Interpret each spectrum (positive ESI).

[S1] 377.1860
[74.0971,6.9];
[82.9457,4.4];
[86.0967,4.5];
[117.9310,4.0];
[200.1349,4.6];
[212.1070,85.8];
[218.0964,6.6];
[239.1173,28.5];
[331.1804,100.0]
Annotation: Ion C23H25N2O3+, likely [M+H]+ of C23H24N2O3; structure open. (p = 0.86). Eluted at 4.6 min.
Peak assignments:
  m/z 331.1804 C22H23N2O+ (loss of CH2O2)
  m/z 218.0964 C16H12N+ (loss of C7H13NO3)
  m/z 212.1070 C14H14NO+ (loss of C9H11NO2)
  m/z 86.0967 C5H12N+
  m/z 74.0971 C4H12N+

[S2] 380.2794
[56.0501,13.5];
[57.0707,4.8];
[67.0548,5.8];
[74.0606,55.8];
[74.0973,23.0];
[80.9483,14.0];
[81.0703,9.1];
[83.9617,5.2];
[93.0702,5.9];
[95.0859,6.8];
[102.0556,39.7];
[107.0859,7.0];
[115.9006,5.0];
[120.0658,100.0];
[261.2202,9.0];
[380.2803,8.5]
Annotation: Ion C22H38NO4+, likely [M+H]+ of C22H37NO4; structure open. Class: Carboxylic acids and derivatives. (p = 0.96). Eluted at 4.6 min.
Peak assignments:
  m/z 380.2803 C22H38NO4+ precursor
  m/z 120.0658 C4H10NO3+
  m/z 107.0859 C8H11+
  m/z 102.0556 C4H8NO2+
  m/z 95.0859 C7H11+
  m/z 93.0702 C7H9+
  m/z 81.0703 C6H9+
  m/z 74.0973 C4H12N+
  m/z 74.0606 C3H8NO+
  m/z 67.0548 C5H7+
  m/z 57.0707 C4H9+
  m/z 56.0501 C3H6N+

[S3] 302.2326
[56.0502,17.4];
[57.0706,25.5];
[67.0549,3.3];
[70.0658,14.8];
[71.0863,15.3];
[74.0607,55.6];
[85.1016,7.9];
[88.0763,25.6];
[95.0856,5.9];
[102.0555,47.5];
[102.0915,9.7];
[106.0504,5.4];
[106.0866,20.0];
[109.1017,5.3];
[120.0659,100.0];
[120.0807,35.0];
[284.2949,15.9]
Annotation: Ion C16H32NO4+, likely [M+H]+ of C16H31NO4; structure open. Class: Carboxylic acids and derivatives. (p = 0.97). Eluted at 4.7 min.
Peak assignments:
  m/z 120.0807 C8H10N+ (loss of C8H22O4)
  m/z 120.0659 C4H10NO3+ (loss of C12H22O)
  m/z 109.1017 C8H13+ (loss of C8H19NO4)
  m/z 106.0866 C4H12NO2+ (loss of C12H20O2)
  m/z 106.0504 C3H8NO3+ (loss of C13H24O)
  m/z 102.0915 C5H12NO+
  m/z 102.0555 C4H8NO2+
  m/z 95.0856 C7H11+
  m/z 88.0763 C4H10NO+
  m/z 85.1016 C6H13+
  m/z 74.0607 C3H8NO+
  m/z 71.0863 C5H11+
  m/z 70.0658 C4H8N+
  m/z 57.0706 C4H9+
  m/z 56.0502 C3H6N+
Structure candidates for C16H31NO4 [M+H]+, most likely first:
  0.39 2-[dodecanoyl(2-hydroxyethyl)amino]acetic acid, CCCCCCCCCCCC(=O)N(CCO)CC(=O)O
  0.09 Thr-C12:0, CCCCCCCCCCCC(=O)NC(C(=O)O)C(C)O
  0.52 other

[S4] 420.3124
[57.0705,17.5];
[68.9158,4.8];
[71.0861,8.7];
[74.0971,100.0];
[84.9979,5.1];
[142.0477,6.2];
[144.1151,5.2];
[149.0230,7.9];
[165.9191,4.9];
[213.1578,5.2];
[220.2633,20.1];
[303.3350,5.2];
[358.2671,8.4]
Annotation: Ion formula C25H42NO4+; adduct and structure open. (p = 0.98). Eluted at 4.8 min.
Peak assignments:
  m/z 149.0230 C8H5O3+
  m/z 74.0971 C4H12N+
  m/z 71.0861 C5H11+
  m/z 57.0705 C4H9+

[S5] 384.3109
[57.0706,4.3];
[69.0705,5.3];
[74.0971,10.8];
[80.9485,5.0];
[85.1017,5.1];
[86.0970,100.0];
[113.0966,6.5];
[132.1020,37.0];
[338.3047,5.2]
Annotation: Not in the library, but it fragments like FA 13:1 amide of leucine offset by +58.0419 = +C3H6O. Likely C22H41NO4, observed as [M+H]+. The scaffold is a hypothesis. Eluted at 5.1 min.
Peak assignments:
  m/z 132.1020 C6H14NO2+
  m/z 113.0966 C7H13O+
  m/z 86.0970 C5H12N+
  m/z 69.0705 C5H9+
  m/z 57.0706 C4H9+

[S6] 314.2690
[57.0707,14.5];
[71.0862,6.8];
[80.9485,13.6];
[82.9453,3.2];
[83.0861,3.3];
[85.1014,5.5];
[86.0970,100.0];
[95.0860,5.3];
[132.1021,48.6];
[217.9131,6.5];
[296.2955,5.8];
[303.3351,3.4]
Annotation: Ion C18H36NO3+, likely [M+H]+ of C18H35NO3; structure open. Class: Carboxylic acids and derivatives. (p = 0.95). Eluted at 5.2 min.
Peak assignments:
  m/z 132.1021 C6H14NO2+ (loss of C12H22O)
  m/z 95.0860 C7H11+
  m/z 86.0970 C5H12N+
  m/z 85.1014 C6H13+
  m/z 71.0862 C5H11+
  m/z 57.0707 C4H9+
Structure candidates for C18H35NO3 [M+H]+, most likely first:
  0.30 2-(dodecanoylamino)-4-methylpentanoic acid, CCCCCCCCCCCC(=O)NC(CC(C)C)C(=O)O
  0.70 other

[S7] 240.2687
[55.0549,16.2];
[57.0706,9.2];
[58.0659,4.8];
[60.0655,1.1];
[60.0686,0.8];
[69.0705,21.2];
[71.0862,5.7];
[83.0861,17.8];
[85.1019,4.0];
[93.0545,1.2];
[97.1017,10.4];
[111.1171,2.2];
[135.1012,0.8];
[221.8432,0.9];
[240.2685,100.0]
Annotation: Ion C16H34N+, likely [M+H]+ of C16H33N; structure open. (p = 0.92). Eluted at 5.4 min.
Peak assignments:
  m/z 240.2685 C16H34N+ precursor
  m/z 111.1171 C8H15+ (loss of C8H19N)
  m/z 97.1017 C7H13+ (loss of C9H21N)
  m/z 85.1019 C6H13+ (loss of C10H21N)
  m/z 83.0861 C6H11+ (loss of C10H23N)
  m/z 71.0862 C5H11+ (loss of C11H23N)
  m/z 69.0705 C5H9+ (loss of C11H25N)
  m/z 58.0659 C3H8N+ (loss of C13H26)
  m/z 57.0706 C4H9+ (loss of C12H25N)
  m/z 55.0549 C4H7+ (loss of C12H27N)
Structure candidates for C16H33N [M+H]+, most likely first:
  0.36 2-decyl-6-methylpiperidine, CCCCCCCCCCC1CCCC(C)N1
  0.09 hexadec-7-en-1-amine, CCCCCCCCC=CCCCCCCN
  0.55 other

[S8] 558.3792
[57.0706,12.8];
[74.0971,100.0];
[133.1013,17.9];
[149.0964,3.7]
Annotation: No confident match or formula. Eluted at 5.4 min.

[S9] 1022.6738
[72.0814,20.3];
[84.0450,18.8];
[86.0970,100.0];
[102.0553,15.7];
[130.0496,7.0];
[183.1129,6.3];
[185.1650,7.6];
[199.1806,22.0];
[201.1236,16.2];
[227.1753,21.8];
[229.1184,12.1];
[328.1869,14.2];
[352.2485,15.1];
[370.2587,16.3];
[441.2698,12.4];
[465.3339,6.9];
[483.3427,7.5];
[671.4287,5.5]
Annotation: Ion C52H92N7O13+, likely [M+H]+ of C52H91N7O13; structure open. Class: Peptidomimetics. (p = 0.99). Eluted at 5.7 min.
Peak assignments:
  m/z 671.4287 C38H59N2O8+
  m/z 441.2698 C20H41O10+
  m/z 370.2587 C20H36NO5+
  m/z 352.2485 C20H34NO4+
  m/z 328.1869 C15H26N3O5+
  m/z 229.1184 C10H17N2O4+
  m/z 227.1753 C12H23N2O2+
  m/z 201.1236 C9H17N2O3+
  m/z 199.1806 C11H23N2O+
  m/z 185.1650 C10H21N2O+
  m/z 183.1129 C9H15N2O2+
  m/z 130.0496 C5H8NO3+
  m/z 102.0553 C4H8NO2+
  m/z 86.0970 C5H12N+
  m/z 84.0450 C4H6NO+
  m/z 72.0814 C4H10N+
Structure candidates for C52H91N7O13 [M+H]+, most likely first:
  0.44 CC(C)CCCCCCCCCC1CC(=O)NC(CCC(=O)O)C(=O)NC(CC(C)C)C(=O)NC(CC(C)C)C(=O)NC(C(C)C)C(=O)NC(CC(=O)O)C(=O)NC(CC(C)C)C(=O)NC(C(C)C)C(=O)O1
  0.12 CCC(C)CCCCCCCCC1CC(=O)NC(CCC(=O)O)C(=O)NC(CC(C)C)C(=O)NC(CC(C)C)C(=O)NC(C(C)C)C(=O)NC(CC(=O)O)C(=O)NC(CC(C)C)C(=O)NC(C(C)C)C(=O)O1
  0.04 CCCCCCCCCCCCCC1OC(=O)C(CC(C)C)NC(=O)C(CC(C)C)NC(=O)C(CC(=O)O)NC(=O)C(C(C)C)NC(=O)C(CC(C)C)NC(=O)C(C(C)C)NC(=O)C(CCC(=O)O)NC1=O
  0.40 other

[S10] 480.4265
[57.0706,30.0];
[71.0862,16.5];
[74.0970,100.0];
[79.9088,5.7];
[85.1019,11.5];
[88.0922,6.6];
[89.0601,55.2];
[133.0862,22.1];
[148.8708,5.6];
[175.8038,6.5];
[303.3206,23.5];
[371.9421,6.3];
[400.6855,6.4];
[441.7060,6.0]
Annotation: Ion formula C26H58NO6+; adduct and structure open. Class: Organooxygen compounds. (p = 0.98). Eluted at 5.8 min.
Peak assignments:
  m/z 85.1019 C6H13+
  m/z 71.0862 C5H11+
  m/z 57.0706 C4H9+

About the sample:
Source: Bacillus subtilis
Treatment: untreated control
Dataset: ChemProp2-Xenobiotic Metabolism
Tags: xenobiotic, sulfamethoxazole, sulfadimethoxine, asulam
